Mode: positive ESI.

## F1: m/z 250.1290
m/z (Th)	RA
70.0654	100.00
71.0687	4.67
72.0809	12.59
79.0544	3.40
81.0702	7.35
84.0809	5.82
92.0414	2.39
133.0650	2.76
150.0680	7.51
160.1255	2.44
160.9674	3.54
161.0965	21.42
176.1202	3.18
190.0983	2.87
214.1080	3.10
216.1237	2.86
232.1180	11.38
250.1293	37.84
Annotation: Likely formula C10H19NO6 ([M+H]+, ion C10H20NO6+). Retention time: 22.4 min. Energy setting: 53.
Fragment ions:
- 250.1293 C10H20NO6+ (precursor)
- 232.1180 C10H18NO5+ (loss of H2O)
- 84.0809 C5H10N+
- 81.0702 C6H9+
- 72.0809 C4H10N+
- 70.0654 C4H8N+

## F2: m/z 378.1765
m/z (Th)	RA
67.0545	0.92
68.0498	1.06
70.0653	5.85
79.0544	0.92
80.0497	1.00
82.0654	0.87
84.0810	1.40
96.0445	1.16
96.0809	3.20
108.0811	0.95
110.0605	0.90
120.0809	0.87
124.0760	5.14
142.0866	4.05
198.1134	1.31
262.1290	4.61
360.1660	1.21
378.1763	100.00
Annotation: Ion formula probably C16H28NO9+. Retention time: 22.4 min. Energy setting: 53.
Fragment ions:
- 378.1763 C16H28NO9+ (precursor)
- 360.1660 C16H26NO8+ (loss of H2O)
- 262.1290 C11H20NO6+
- 198.1134 C10H16NO3+
- 142.0866 C7H12NO2+
- 124.0760 C7H10NO+
- 120.0809 C8H10N+
- 110.0605 C6H8NO+
- 108.0811 C7H10N+
- 96.0809 C6H10N+
- 96.0445 C5H6NO+
- 84.0810 C5H10N+
- 82.0654 C5H8N+
- 80.0497 C5H6N+
- 79.0544 C6H7+
- 70.0653 C4H8N+
- 68.0498 C4H6N+
- 67.0545 C5H7+

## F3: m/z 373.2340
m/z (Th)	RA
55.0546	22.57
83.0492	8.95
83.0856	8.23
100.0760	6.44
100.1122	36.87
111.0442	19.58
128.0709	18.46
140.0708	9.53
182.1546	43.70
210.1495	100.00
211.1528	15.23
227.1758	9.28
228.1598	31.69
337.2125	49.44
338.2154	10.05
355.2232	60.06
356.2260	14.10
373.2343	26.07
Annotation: Likely formula C18H32N2O6 ([M+H]+, ion C18H33N2O6+). Retention time: 22.4 min. Energy setting: 53.
Possible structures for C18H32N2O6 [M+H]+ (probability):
- O=C(O)CCCCC(=O)NCCCCCCNC(=O)CCCCC(=O)O: 0.62
- other: 0.38
Fragment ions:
- 373.2343 C18H33N2O6+ (precursor)
- 355.2232 C18H31N2O5+ (loss of H2O)
- 337.2125 C18H29N2O4+ (loss of 2 H2O)
- 228.1598 C12H22NO3+
- 227.1758 C12H23N2O2+
- 210.1495 C12H20NO2+
- 182.1546 C11H20NO+
- 140.0708 C7H10NO2+
- 128.0709 C6H10NO2+
- 111.0442 C6H7O2+
- 100.1122 C6H14N+
- 100.0760 C5H10NO+
- 83.0856 C6H11+
- 83.0492 C5H7O+
- 55.0546 C4H7+

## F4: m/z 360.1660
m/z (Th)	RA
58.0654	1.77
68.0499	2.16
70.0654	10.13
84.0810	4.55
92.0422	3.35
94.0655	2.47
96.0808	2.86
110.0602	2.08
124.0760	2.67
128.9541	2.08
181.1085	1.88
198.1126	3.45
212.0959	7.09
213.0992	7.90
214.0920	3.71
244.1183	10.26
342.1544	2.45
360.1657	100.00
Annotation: Ion formula probably C16H26NO8+. This ion alone may not settle the call. Retention time: 22.4 min. Energy setting: 53.
Fragment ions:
- 360.1657 C16H26NO8+ (precursor)
- 342.1544 C16H24NO7+ (loss of H2O)
- 244.1183 C11H18NO5+
- 214.0920 C6H16NO7+
- 213.0992 C10H15NO4+•
- 198.1126 C10H16NO3+
- 124.0760 C7H10NO+
- 110.0602 C6H8NO+
- 96.0808 C6H10N+
- 94.0655 C6H8N+
- 84.0810 C5H10N+
- 70.0654 C4H8N+
- 68.0499 C4H6N+
- 58.0654 C3H8N+

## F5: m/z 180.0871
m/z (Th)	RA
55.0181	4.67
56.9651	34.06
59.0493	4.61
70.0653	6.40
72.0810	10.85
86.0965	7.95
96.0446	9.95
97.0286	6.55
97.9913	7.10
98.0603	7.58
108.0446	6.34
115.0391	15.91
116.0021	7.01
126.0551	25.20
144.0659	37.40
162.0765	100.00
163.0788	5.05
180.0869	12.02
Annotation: Likely formula C6H13NO5 ([M+H]+, ion C6H14NO5+). Retention time: 22.4 min. Energy setting: 53.
Fragment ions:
- 180.0869 C6H14NO5+ (precursor)
- 162.0765 C6H12NO4+ (loss of H2O)
- 144.0659 C6H10NO3+ (loss of 2 H2O)
- 126.0551 C6H8NO2+ (loss of 3 H2O)
- 115.0391 C5H7O3+ (loss of CH7NO2)
- 108.0446 C6H6NO+ (loss of H8O4)
- 98.0603 C5H8NO+ (loss of CH6O4)
- 97.0286 C5H5O2+ (loss of CH9NO3)
- 96.0446 C5H6NO+ (loss of CH8O4)
- 72.0810 C4H10N+
- 70.0653 C4H8N+
- 59.0493 C3H7O+
- 55.0181 C3H3O+

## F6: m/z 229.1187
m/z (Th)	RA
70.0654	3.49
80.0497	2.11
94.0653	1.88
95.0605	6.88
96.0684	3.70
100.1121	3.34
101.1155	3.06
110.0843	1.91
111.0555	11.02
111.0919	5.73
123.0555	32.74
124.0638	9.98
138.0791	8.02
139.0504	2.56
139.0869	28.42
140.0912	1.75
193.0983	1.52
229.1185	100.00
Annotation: The ion is C10H17N2O4+. Retention time: 22.4 min. Energy setting: 53.
Fragment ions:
- 229.1185 C10H17N2O4+ (precursor)
- 193.0983 C10H13N2O2+ (loss of 2 H2O)
- 139.0869 C7H11N2O+ (loss of C3H6O3)
- 139.0504 C6H7N2O2+ (loss of C4H10O2)
- 138.0791 C7H10N2O+•
- 124.0638 C6H8N2O+•
- 123.0555 C6H7N2O+
- 111.0919 C6H11N2+
- 111.0555 C5H7N2O+
- 100.1121 C6H14N+
- 95.0605 C5H7N2+
- 94.0653 C6H8N+
- 80.0497 C5H6N+
- 70.0654 C4H8N+

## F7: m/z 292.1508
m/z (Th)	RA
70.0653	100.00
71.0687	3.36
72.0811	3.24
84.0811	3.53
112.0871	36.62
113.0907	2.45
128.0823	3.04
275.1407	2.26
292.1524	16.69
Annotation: The ion is C11H22N3O6+. This ion alone may not settle the call. Retention time: 22.4 min. Energy setting: 53.
Fragment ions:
- 292.1524 C11H22N3O6+ (precursor)
- 112.0871 C5H10N3+
- 70.0653 C4H8N+

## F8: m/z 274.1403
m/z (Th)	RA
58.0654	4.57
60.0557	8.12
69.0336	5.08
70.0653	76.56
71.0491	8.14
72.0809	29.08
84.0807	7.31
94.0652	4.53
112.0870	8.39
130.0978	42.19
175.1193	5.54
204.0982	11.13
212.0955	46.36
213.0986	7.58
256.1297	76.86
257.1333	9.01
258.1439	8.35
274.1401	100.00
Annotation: The ion is C11H20N3O5+. Retention time: 22.4 min. Energy setting: 53.
Fragment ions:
- 274.1401 C11H20N3O5+ (precursor)
- 256.1297 C11H18N3O4+ (loss of H2O)
- 204.0982 C7H14N3O4+ (loss of C4H6O)
- 130.0978 C5H12N3O+
- 112.0870 C5H10N3+
- 94.0652 C6H8N+
- 84.0807 C5H10N+
- 72.0809 C4H10N+
- 71.0491 C4H7O+
- 70.0653 C4H8N+
- 69.0336 C4H5O+
- 58.0654 C3H8N+

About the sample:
Study organism: Mus musculus
Acquired on: Thermo Q Exactive Orbitrap
Sample metadata: chromatography: HILIC; Merck SeQuant ZIC-pHILIC (150 x 2.1mm,5um); material: Feces
Study: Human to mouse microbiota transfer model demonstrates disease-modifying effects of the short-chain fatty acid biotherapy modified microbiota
